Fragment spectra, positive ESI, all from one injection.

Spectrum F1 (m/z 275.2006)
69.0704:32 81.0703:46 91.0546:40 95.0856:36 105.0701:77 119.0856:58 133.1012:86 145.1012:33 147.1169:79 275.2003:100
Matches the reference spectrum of FA 18:4;O: C18H28O3, ion [M+H-H2O]+. Only the carbons, unsaturation and extra oxygens of the chain are known. Eluted at 3.5 min.
Peak assignments: 69.0704: C5H9+; 81.0703: C6H9+ (C12H18O2 lost); 91.0546: C7H7+ (C11H20O2 lost); 95.0856: C7H11+ (C11H16O2 lost); 105.0701: C8H9+ (C10H18O2 lost); 119.0856: C9H11+ (C9H16O2 lost); 133.1012: C10H13+ (C8H14O2 lost); 145.1012: C11H13+ (C7H14O2 lost); 147.1169: C11H15+ (C7H12O2 lost); 275.2003: C18H27O2+ (precursor)

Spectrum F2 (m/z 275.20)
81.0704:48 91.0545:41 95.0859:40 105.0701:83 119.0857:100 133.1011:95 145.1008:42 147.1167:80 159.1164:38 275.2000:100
FA 18:4;O, C18H28O3, [M+H-H2O]+ (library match). Eluted at 3.7 min.
Peak assignments: 81.0704: C6H9+ (C12H18O2 lost); 91.0545: C7H7+ (C11H20O2 lost); 95.0859: C7H11+ (C11H16O2 lost); 105.0701: C8H9+ (C10H18O2 lost); 119.0857: C9H11+ (C9H16O2 lost); 133.1011: C10H13+ (C8H14O2 lost); 145.1008: C11H13+ (C7H14O2 lost); 147.1167: C11H15+ (C7H12O2 lost); 159.1164: C12H15+ (C6H12O2 lost); 275.2000: C18H27O2+ (precursor)

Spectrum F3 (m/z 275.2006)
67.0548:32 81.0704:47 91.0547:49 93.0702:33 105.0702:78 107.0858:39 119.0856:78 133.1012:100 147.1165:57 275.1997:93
FA 18:4;O, C18H28O3, [M+H-H2O]+ (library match). Eluted at 3.7 min.
Peak assignments: 67.0548: C5H7+; 81.0704: C6H9+ (C12H18O2 lost); 91.0547: C7H7+ (C11H20O2 lost); 93.0702: C7H9+ (C11H18O2 lost); 105.0702: C8H9+ (C10H18O2 lost); 107.0858: C8H11+ (C10H16O2 lost); 119.0856: C9H11+ (C9H16O2 lost); 133.1012: C10H13+ (C8H14O2 lost); 147.1165: C11H15+ (C7H12O2 lost); 275.1997: C18H27O2+ (precursor)

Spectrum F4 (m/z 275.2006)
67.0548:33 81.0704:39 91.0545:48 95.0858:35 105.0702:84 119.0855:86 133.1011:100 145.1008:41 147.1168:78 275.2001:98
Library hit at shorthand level: FA 18:4;O | C18H28O3 | [M+H-H2O]+. Eluted at 3.9 min.
Peak assignments: 67.0548: C5H7+; 81.0704: C6H9+ (C12H18O2 lost); 91.0545: C7H7+ (C11H20O2 lost); 95.0858: C7H11+ (C11H16O2 lost); 105.0702: C8H9+ (C10H18O2 lost); 119.0855: C9H11+ (C9H16O2 lost); 133.1011: C10H13+ (C8H14O2 lost); 145.1008: C11H13+ (C7H14O2 lost); 147.1168: C11H15+ (C7H12O2 lost); 275.2001: C18H27O2+ (precursor)

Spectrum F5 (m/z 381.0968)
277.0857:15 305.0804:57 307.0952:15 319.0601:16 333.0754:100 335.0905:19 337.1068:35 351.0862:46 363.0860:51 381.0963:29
Neutral formula C21H16O7 ([M+H]+); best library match Diphyllin, SMILES COc1cc2c(O)c3c(c(-c4ccc5c(c4)OCO5)c2cc1OC)C(=O)OC3. No standard was run, so an isomer is possible. Eluted at 4.0 min.
Peak assignments: 277.0857: C18H13O3+ (C3H4O4 lost); 305.0804: C19H13O4+ (C2H4O3 lost); 319.0601: C19H11O5+ (C2H6O2 lost); 333.0754: C20H13O5+ (CH4O2 lost); 337.1068: C20H17O5+ (CO2 lost); 351.0862: C20H15O6+ (CH2O lost); 363.0860: C21H15O6+ (H2O lost); 381.0963: C21H17O7+ (precursor)

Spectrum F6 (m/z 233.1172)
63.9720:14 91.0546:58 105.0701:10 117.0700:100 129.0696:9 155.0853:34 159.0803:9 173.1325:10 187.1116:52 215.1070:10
Dihydrokavain, C14H16O3, [M+H]+, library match (level 2). SMILES COC1=CC(=O)OC(CCc2ccccc2)C1. Eluted at 4.1 min.
Peak assignments: 91.0546: C7H7+ benzyl/tropylium; 105.0701: C8H9+ (C6H8O3 lost); 117.0700: C9H9+ (C5H8O3 lost); 129.0696: C10H9+ (C4H8O3 lost); 155.0853: C12H11+ (C2H6O3 lost); 159.0803: C11H11O+ (C3H6O2 lost); 187.1116: C13H15O+ (CH2O2 lost); 215.1070: C14H15O2+ (H2O lost)

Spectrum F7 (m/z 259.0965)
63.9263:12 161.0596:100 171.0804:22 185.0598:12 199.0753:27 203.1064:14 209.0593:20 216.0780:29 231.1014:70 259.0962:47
Yangonin, C15H14O4, [M+H]+, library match (level 2). SMILES COc1ccc(C=Cc2cc(OC)cc(=O)o2)cc1. Eluted at 4.1 min.
Peak assignments: 161.0596: C10H9O2+ (C5H6O2 lost); 171.0804: C12H11O+ (C3H4O3 lost); 185.0598: C12H9O2+ (C3H6O2 lost); 199.0753: C13H11O2+ (C2H4O2 lost); 203.1064: C13H15O2+ (C2O2 lost); 209.0593: C14H9O2+ (CH6O2 lost); 216.0780: C13H12O3+•; 231.1014: C14H15O3+ (CO lost); 259.0962: C15H15O4+ (precursor)

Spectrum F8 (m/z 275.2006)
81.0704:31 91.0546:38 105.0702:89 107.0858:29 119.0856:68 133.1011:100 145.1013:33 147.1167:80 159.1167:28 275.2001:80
FA 18:4;O, C18H28O3, [M+H-H2O]+ (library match). Only the carbons, unsaturation and extra oxygens of the chain are known. Eluted at 4.2 min.
Peak assignments: 81.0704: C6H9+ (C12H18O2 lost); 91.0546: C7H7+ (C11H20O2 lost); 105.0702: C8H9+ (C10H18O2 lost); 107.0858: C8H11+ (C10H16O2 lost); 119.0856: C9H11+ (C9H16O2 lost); 133.1011: C10H13+ (C8H14O2 lost); 145.1013: C11H13+ (C7H14O2 lost); 147.1167: C11H15+ (C7H12O2 lost); 159.1167: C12H15+ (C6H12O2 lost); 275.2001: C18H27O2+ (precursor)

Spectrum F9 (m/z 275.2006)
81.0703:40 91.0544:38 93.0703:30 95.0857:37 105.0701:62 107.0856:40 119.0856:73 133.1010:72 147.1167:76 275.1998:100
Lipid FA 18:4;O (C18H28O3, [M+H-H2O]+), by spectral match. Eluted at 4.2 min.
Peak assignments: 81.0703: C6H9+ (C12H18O2 lost); 91.0544: C7H7+ (C11H20O2 lost); 93.0703: C7H9+ (C11H18O2 lost); 95.0857: C7H11+ (C11H16O2 lost); 105.0701: C8H9+ (C10H18O2 lost); 107.0856: C8H11+ (C10H16O2 lost); 119.0856: C9H11+ (C9H16O2 lost); 133.1010: C10H13+ (C8H14O2 lost); 147.1167: C11H15+ (C7H12O2 lost); 275.1998: C18H27O2+ (precursor)

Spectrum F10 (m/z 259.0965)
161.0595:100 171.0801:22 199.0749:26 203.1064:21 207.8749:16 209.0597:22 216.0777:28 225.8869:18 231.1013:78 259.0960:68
Level 2: Yangonin | C15H14O4 | [M+H]+ | COc1ccc(C=Cc2cc(OC)cc(=O)o2)cc1. Eluted at 4.3 min.
Peak assignments: 161.0595: C10H9O2+ (C5H6O2 lost); 171.0801: C12H11O+ (C3H4O3 lost); 199.0749: C13H11O2+ (C2H4O2 lost); 203.1064: C13H15O2+ (C2O2 lost); 209.0597: C14H9O2+ (CH6O2 lost); 216.0777: C13H12O3+•; 231.1013: C14H15O3+ (CO lost); 259.0960: C15H15O4+ (precursor)

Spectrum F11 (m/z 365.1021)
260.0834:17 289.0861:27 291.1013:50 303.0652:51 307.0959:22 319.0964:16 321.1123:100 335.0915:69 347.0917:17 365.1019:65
Putatively Justicidin B (C21H16O6, [M+H]+): COc1cc2cc3c(c(-c4ccc5c(c4)OCO5)c2cc1OC)C(=O)OC3. Eluted at 4.4 min.
Peak assignments: 260.0834: C18H12O2+•; 289.0861: C19H13O3+ (C2H4O3 lost); 291.1013: C19H15O3+ (C2H2O3 lost); 303.0652: C19H11O4+ (C2H6O2 lost); 319.0964: C20H15O4+ (CH2O2 lost); 321.1123: C20H17O4+ (CO2 lost); 335.0915: C20H15O5+ (CH2O lost); 365.1019: C21H17O6+ (precursor)

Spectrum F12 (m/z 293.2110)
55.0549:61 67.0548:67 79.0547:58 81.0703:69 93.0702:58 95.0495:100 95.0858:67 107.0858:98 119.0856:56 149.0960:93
[M+H-H2O]+ of FA 18:3;O2, C18H30O4; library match, given at the level the spectrum supports. Only the carbons, unsaturation and extra oxygens of the chain are known. Eluted at 4.4 min.
Peak assignments: 55.0549: C4H7+; 67.0548: C5H7+; 79.0547: C6H7+; 81.0703: C6H9+; 93.0702: C7H9+; 95.0495: C6H7O+ (C12H22O2 lost); 95.0858: C7H11+ (C11H18O3 lost); 107.0858: C8H11+ (C10H18O3 lost); 119.0856: C9H11+ (C9H18O3 lost); 149.0960: C10H13O+ (C8H16O2 lost)

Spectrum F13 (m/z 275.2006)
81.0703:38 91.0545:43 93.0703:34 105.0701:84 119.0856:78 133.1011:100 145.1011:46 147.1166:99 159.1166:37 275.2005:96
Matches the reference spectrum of FA 18:4;O: C18H28O3, ion [M+H-H2O]+. Eluted at 4.5 min.
Peak assignments: 81.0703: C6H9+ (C12H18O2 lost); 91.0545: C7H7+ (C11H20O2 lost); 93.0703: C7H9+ (C11H18O2 lost); 105.0701: C8H9+ (C10H18O2 lost); 119.0856: C9H11+ (C9H16O2 lost); 133.1011: C10H13+ (C8H14O2 lost); 145.1011: C11H13+ (C7H14O2 lost); 147.1166: C11H15+ (C7H12O2 lost); 159.1166: C12H15+ (C6H12O2 lost); 275.2005: C18H27O2+ (precursor)

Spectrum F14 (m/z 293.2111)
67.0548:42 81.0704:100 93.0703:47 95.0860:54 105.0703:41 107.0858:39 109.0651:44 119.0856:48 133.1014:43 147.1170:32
[M+H-H2O]+ of FA 18:3;O2, C18H30O4; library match, given at the level the spectrum supports. The places of the oxygens and of any double bond are not determined. Eluted at 4.6 min.
Peak assignments: 67.0548: C5H7+; 81.0704: C6H9+; 93.0703: C7H9+; 95.0860: C7H11+ (C11H18O3 lost); 105.0703: C8H9+ (C10H20O3 lost); 107.0858: C8H11+ (C10H18O3 lost); 109.0651: C7H9O+ (C11H20O2 lost); 119.0856: C9H11+ (C9H18O3 lost); 133.1014: C10H13+ (C8H16O3 lost); 147.1170: C11H15+ (C7H14O3 lost)

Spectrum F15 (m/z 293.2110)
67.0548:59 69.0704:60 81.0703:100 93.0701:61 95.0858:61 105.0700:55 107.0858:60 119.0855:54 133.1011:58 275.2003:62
[M+H-H2O]+ of FA 18:3;O2, C18H30O4; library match, given at the level the spectrum supports. Eluted at 4.7 min.
Peak assignments: 67.0548: C5H7+; 69.0704: C5H9+; 81.0703: C6H9+; 93.0701: C7H9+; 95.0858: C7H11+ (C11H18O3 lost); 105.0700: C8H9+ (C10H20O3 lost); 107.0858: C8H11+ (C10H18O3 lost); 119.0855: C9H11+ (C9H18O3 lost); 133.1011: C10H13+ (C8H16O3 lost); 275.2003: C18H27O2+ (H2O lost)

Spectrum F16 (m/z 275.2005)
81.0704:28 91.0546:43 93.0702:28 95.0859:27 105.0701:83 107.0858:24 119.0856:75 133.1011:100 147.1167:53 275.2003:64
Lipid FA 18:4;O (C18H28O3, [M+H-H2O]+), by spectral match. The places of the oxygens and of any double bond are not determined. Eluted at 4.8 min.
Peak assignments: 81.0704: C6H9+ (C12H18O2 lost); 91.0546: C7H7+ (C11H20O2 lost); 93.0702: C7H9+ (C11H18O2 lost); 95.0859: C7H11+ (C11H16O2 lost); 105.0701: C8H9+ (C10H18O2 lost); 107.0858: C8H11+ (C10H16O2 lost); 119.0856: C9H11+ (C9H16O2 lost); 133.1011: C10H13+ (C8H14O2 lost); 147.1167: C11H15+ (C7H12O2 lost); 275.2003: C18H27O2+ (precursor)

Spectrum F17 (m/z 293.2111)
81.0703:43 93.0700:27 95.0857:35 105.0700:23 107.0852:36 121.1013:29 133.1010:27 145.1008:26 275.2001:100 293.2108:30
FA 18:2;O3, C18H32O5, [M+H-2H2O]+ (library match). Only the carbons, unsaturation and extra oxygens of the chain are known. Eluted at 4.9 min.
Peak assignments: 81.0703: C6H9+; 93.0700: C7H9+; 95.0857: C7H11+ (C11H18O3 lost); 105.0700: C8H9+ (C10H20O3 lost); 107.0852: C8H11+ (C10H18O3 lost); 133.1010: C10H13+ (C8H16O3 lost); 145.1008: C11H13+ (C7H16O3 lost); 275.2001: C18H27O2+ (H2O lost); 293.2108: C18H29O3+ (precursor)

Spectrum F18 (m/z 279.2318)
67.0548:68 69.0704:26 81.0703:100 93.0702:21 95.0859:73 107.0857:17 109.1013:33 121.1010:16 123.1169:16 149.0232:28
Lipid FA 18:2;O (C18H32O3, [M+H-H2O]+), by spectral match. Eluted at 5.0 min.
Peak assignments: 67.0548: C5H7+; 69.0704: C5H9+; 81.0703: C6H9+ (C12H22O2 lost); 93.0702: C7H9+ (C11H22O2 lost); 95.0859: C7H11+ (C11H20O2 lost); 107.0857: C8H11+ (C10H20O2 lost); 109.1013: C8H13+ (C10H18O2 lost); 123.1169: C9H15+ (C9H16O2 lost)

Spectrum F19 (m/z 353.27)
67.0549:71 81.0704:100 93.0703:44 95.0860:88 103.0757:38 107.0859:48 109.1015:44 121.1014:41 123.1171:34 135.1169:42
C21H36O4, seen as [M+H]+: MG 18:3. The chain is known only by its carbons and double bonds. Eluted at 5.1 min.
Peak assignments: 67.0549: C5H7+; 81.0704: C6H9+; 93.0703: C7H9+; 95.0860: C7H11+; 107.0859: C8H11+; 109.1015: C8H13+; 123.1171: C9H15+; 135.1169: C10H15+

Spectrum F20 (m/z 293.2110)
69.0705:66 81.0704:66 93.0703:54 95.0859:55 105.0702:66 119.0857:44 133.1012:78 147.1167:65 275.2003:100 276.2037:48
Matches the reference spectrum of FA 18:2;O3: C18H32O5, ion [M+H-2H2O]+. The places of the oxygens and of any double bond are not determined. Eluted at 5.1 min.
Peak assignments: 69.0705: C5H9+; 81.0704: C6H9+; 93.0703: C7H9+; 95.0859: C7H11+ (C11H18O3 lost); 105.0702: C8H9+ (C10H20O3 lost); 119.0857: C9H11+ (C9H18O3 lost); 133.1012: C10H13+ (C8H16O3 lost); 147.1167: C11H15+ (C7H14O3 lost); 275.2003: C18H27O2+ (H2O lost)

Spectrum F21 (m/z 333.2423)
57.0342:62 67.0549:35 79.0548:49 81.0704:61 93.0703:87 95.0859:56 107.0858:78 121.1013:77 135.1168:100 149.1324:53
C21H32O3, [M+H]+: C=CCCC=CC#CCCCCCCCCC1C(=O)OC(C)C1O or an isomer (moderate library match). Eluted at 5.1 min.
Peak assignments: 79.0548: C6H7+; 81.0704: C6H9+; 93.0703: C7H9+; 95.0859: C7H11+; 107.0858: C8H11+; 135.1168: C10H15+ (C11H18O3 lost); 149.1324: C11H17+ (C10H16O3 lost)

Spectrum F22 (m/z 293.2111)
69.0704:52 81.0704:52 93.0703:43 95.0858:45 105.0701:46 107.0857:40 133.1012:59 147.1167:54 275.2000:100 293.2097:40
[M+H-2H2O]+ of FA 18:2;O3, C18H32O5; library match, given at the level the spectrum supports. Only the carbons, unsaturation and extra oxygens of the chain are known. Eluted at 5.1 min.
Peak assignments: 69.0704: C5H9+; 81.0704: C6H9+; 93.0703: C7H9+; 95.0858: C7H11+ (C11H18O3 lost); 105.0701: C8H9+ (C10H20O3 lost); 107.0857: C8H11+ (C10H18O3 lost); 133.1012: C10H13+ (C8H16O3 lost); 147.1167: C11H15+ (C7H14O3 lost); 293.2097: C18H29O3+ (precursor)

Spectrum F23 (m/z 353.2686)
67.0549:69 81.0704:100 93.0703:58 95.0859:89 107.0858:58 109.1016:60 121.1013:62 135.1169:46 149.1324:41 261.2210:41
Lipid MG 18:3 (C21H36O4, [M+H]+), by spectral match. Double-bond position and branching are not determined. Eluted at 5.3 min.
Peak assignments: 67.0549: C5H7+; 81.0704: C6H9+; 93.0703: C7H9+; 95.0859: C7H11+; 107.0858: C8H11+; 109.1016: C8H13+; 135.1169: C10H15+; 149.1324: C11H17+; 261.2210: C18H29O+ (C3H8O3 lost)

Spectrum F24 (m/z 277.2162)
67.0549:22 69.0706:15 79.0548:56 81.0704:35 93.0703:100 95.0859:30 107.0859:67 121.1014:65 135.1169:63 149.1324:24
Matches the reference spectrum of FA 18:3;O: C18H30O3, ion [M+H-H2O]+. Only the carbons, unsaturation and extra oxygens of the chain are known. Eluted at 5.3 min.
Peak assignments: 67.0549: C5H7+; 69.0706: C5H9+; 79.0548: C6H7+ (C12H22O2 lost); 81.0704: C6H9+ (C12H20O2 lost); 93.0703: C7H9+ (C11H20O2 lost); 95.0859: C7H11+ (C11H18O2 lost); 107.0859: C8H11+ (C10H18O2 lost); 135.1169: C10H15+ (C8H14O2 lost); 149.1324: C11H17+ (C7H12O2 lost)

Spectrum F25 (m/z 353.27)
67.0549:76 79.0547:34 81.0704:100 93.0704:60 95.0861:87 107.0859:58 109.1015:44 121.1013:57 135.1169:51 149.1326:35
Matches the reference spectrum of MG 18:3: C21H36O4, ion [M+H]+. The chain is known only by its carbons and double bonds. Eluted at 5.3 min.
Peak assignments: 67.0549: C5H7+; 79.0547: C6H7+; 81.0704: C6H9+; 93.0704: C7H9+; 95.0861: C7H11+; 107.0859: C8H11+; 109.1015: C8H13+; 135.1169: C10H15+; 149.1326: C11H17+

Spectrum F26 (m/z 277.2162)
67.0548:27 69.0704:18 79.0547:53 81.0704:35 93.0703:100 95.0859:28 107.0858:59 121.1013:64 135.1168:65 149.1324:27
FA 18:3;O, C18H30O3, [M+H-H2O]+ (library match). The places of the oxygens and of any double bond are not determined. Eluted at 5.3 min.
Peak assignments: 67.0548: C5H7+; 69.0704: C5H9+; 79.0547: C6H7+ (C12H22O2 lost); 81.0704: C6H9+ (C12H20O2 lost); 93.0703: C7H9+ (C11H20O2 lost); 95.0859: C7H11+ (C11H18O2 lost); 107.0858: C8H11+ (C10H18O2 lost); 135.1168: C10H15+ (C8H14O2 lost); 149.1324: C11H17+ (C7H12O2 lost)

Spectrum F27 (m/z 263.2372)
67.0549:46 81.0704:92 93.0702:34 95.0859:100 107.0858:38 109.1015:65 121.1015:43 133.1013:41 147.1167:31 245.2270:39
[M+H]+, C18H30O, CC(C)(C)c1cc(C(C)(C)C)c(O)c(C(C)(C)C)c1, 2,4,6-Tri-tert-butylphenol [level 2] Regioisomers cannot be ruled out by MS2. Eluted at 5.4 min.
Peak assignments: 67.0549: C5H7+ (C13H24O lost); 81.0704: C6H9+ (C12H22O lost); 93.0702: C7H9+ (C11H22O lost); 95.0859: C7H11+ (C11H20O lost); 107.0858: C8H11+ (C10H20O lost); 109.1015: C8H13+ (C10H18O lost); 133.1013: C10H13+ (C8H18O lost); 147.1167: C11H15+ (C7H16O lost); 245.2270: C18H29+ (H2O lost)

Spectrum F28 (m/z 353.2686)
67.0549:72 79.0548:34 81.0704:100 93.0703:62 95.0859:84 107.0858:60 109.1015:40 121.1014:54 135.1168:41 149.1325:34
Lipid MG 18:3 (C21H36O4, [M+H]+), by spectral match. Double-bond position and branching are not determined. Eluted at 5.4 min.
Peak assignments: 67.0549: C5H7+; 79.0548: C6H7+; 81.0704: C6H9+; 93.0703: C7H9+; 95.0859: C7H11+; 107.0858: C8H11+; 109.1015: C8H13+; 135.1168: C10H15+; 149.1325: C11H17+

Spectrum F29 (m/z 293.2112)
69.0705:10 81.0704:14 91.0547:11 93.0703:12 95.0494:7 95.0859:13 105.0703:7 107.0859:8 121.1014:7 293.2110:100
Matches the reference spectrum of FA 18:3;O2: C18H30O4, ion [M+H-H2O]+. Eluted at 5.4 min.
Peak assignments: 69.0705: C5H9+; 81.0704: C6H9+; 91.0547: C7H7+; 93.0703: C7H9+; 95.0494: C6H7O+ (C12H22O2 lost); 95.0859: C7H11+ (C11H18O3 lost); 105.0703: C8H9+ (C10H20O3 lost); 107.0859: C8H11+ (C10H18O3 lost); 293.2110: C18H29O3+ (precursor)

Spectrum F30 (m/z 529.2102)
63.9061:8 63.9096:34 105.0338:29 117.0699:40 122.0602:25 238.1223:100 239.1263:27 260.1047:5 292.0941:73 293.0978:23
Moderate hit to Asperphenamate, O=C(NC(COC(=O)C(Cc1ccccc1)NC(=O)c1ccccc1)Cc1ccccc1)c1ccccc1; C32H30N2O4 as [M+Na]+. The formula is firmer than the structure. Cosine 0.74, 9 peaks. Eluted at 5.4 min.
Peak assignments: 105.0338: C7H5O+; 117.0699: C9H9+; 122.0602: C7H8NO+; 238.1223: C16H16NO+; 260.1047: C16H15NNaO+; 292.0941: C16H15NNaO3+

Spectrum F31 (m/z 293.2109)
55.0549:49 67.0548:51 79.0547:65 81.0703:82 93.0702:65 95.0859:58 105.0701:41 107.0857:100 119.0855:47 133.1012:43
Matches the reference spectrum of FA 18:3;O2: C18H30O4, ion [M+H-H2O]+. Eluted at 5.4 min.
Peak assignments: 55.0549: C4H7+; 67.0548: C5H7+; 79.0547: C6H7+; 81.0703: C6H9+; 93.0702: C7H9+; 95.0859: C7H11+ (C11H18O3 lost); 105.0701: C8H9+ (C10H20O3 lost); 107.0857: C8H11+ (C10H18O3 lost); 119.0855: C9H11+ (C9H18O3 lost); 133.1012: C10H13+ (C8H16O3 lost)

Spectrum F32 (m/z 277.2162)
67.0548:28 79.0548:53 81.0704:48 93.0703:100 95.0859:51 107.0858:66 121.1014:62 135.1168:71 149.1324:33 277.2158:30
C18H30O3, seen as [M+H-H2O]+: FA 18:3;O. Eluted at 5.5 min.
Peak assignments: 67.0548: C5H7+; 79.0548: C6H7+ (C12H22O2 lost); 81.0704: C6H9+ (C12H20O2 lost); 93.0703: C7H9+ (C11H20O2 lost); 95.0859: C7H11+ (C11H18O2 lost); 107.0858: C8H11+ (C10H18O2 lost); 135.1168: C10H15+ (C8H14O2 lost); 149.1324: C11H17+ (C7H12O2 lost); 277.2158: C18H29O2+ (precursor)

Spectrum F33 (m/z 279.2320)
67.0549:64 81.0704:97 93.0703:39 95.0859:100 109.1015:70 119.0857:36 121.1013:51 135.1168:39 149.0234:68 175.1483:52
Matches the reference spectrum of FA 18:2;O: C18H32O3, ion [M+H-H2O]+. Only the carbons, unsaturation and extra oxygens of the chain are known. Eluted at 5.5 min.
Peak assignments: 67.0549: C5H7+; 81.0704: C6H9+ (C12H22O2 lost); 93.0703: C7H9+ (C11H22O2 lost); 95.0859: C7H11+ (C11H20O2 lost); 109.1015: C8H13+ (C10H18O2 lost); 119.0857: C9H11+ (C9H20O2 lost); 135.1168: C10H15+ (C8H16O2 lost)

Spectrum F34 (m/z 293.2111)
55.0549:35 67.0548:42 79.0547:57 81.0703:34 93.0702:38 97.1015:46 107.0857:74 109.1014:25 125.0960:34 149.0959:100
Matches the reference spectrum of FA 18:4;O: C18H28O3, ion [M+H]+. Eluted at 5.5 min.
Peak assignments: 55.0549: C4H7+; 67.0548: C5H7+; 79.0547: C6H7+; 81.0703: C6H9+; 93.0702: C7H9+; 97.1015: C7H13+ (C11H16O3 lost); 107.0857: C8H11+ (C10H18O3 lost); 109.1014: C8H13+ (C10H16O3 lost); 125.0960: C8H13O+ (C10H16O2 lost); 149.0959: C10H13O+ (C8H16O2 lost)

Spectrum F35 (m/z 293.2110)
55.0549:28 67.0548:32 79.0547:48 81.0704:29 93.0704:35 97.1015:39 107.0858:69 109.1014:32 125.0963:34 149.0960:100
FA 18:3;O2, C18H30O4, [M+H-H2O]+ (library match). The places of the oxygens and of any double bond are not determined. Eluted at 5.6 min.
Peak assignments: 55.0549: C4H7+; 67.0548: C5H7+; 79.0547: C6H7+; 81.0704: C6H9+; 93.0704: C7H9+; 97.1015: C7H13+ (C11H16O3 lost); 107.0858: C8H11+ (C10H18O3 lost); 109.1014: C8H13+ (C10H16O3 lost); 125.0963: C8H13O+ (C10H16O2 lost); 149.0960: C10H13O+ (C8H16O2 lost)

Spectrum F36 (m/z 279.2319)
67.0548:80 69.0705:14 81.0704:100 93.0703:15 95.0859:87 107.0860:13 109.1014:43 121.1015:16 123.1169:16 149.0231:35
Lipid FA 18:2;O (C18H32O3, [M+H-H2O]+), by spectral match. Eluted at 5.6 min.
Peak assignments: 67.0548: C5H7+; 69.0705: C5H9+; 81.0704: C6H9+ (C12H22O2 lost); 93.0703: C7H9+ (C11H22O2 lost); 95.0859: C7H11+ (C11H20O2 lost); 107.0860: C8H11+ (C10H20O2 lost); 109.1014: C8H13+ (C10H18O2 lost); 123.1169: C9H15+ (C9H16O2 lost)

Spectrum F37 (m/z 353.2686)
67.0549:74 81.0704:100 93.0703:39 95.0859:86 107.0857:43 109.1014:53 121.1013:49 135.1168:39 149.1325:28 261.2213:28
[M+H]+ of MG 18:3, C21H36O4; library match, given at the level the spectrum supports. The chain is known only by its carbons and double bonds. Eluted at 5.6 min.
Peak assignments: 67.0549: C5H7+; 81.0704: C6H9+; 93.0703: C7H9+; 95.0859: C7H11+; 107.0857: C8H11+; 109.1014: C8H13+; 135.1168: C10H15+; 149.1325: C11H17+; 261.2213: C18H29O+ (C3H8O3 lost)

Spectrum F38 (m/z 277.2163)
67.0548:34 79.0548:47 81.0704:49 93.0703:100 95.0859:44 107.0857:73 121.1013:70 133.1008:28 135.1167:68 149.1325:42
C18H30O3, seen as [M+H-H2O]+: FA 18:3;O. The places of the oxygens and of any double bond are not determined. Eluted at 5.6 min.
Peak assignments: 67.0548: C5H7+; 79.0548: C6H7+ (C12H22O2 lost); 81.0704: C6H9+ (C12H20O2 lost); 93.0703: C7H9+ (C11H20O2 lost); 95.0859: C7H11+ (C11H18O2 lost); 107.0857: C8H11+ (C10H18O2 lost); 133.1008: C10H13+ (C8H16O2 lost); 135.1167: C10H15+ (C8H14O2 lost); 149.1325: C11H17+ (C7H12O2 lost)

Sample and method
Sample origin: Euphorbiaceae
Acquired on: Q-Exactive Plus
Preparation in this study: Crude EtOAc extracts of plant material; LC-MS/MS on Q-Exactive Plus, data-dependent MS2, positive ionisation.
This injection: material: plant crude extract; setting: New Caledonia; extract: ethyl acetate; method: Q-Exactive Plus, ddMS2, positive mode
Title: New Caledonian Euphorbiaceae part2
Accession: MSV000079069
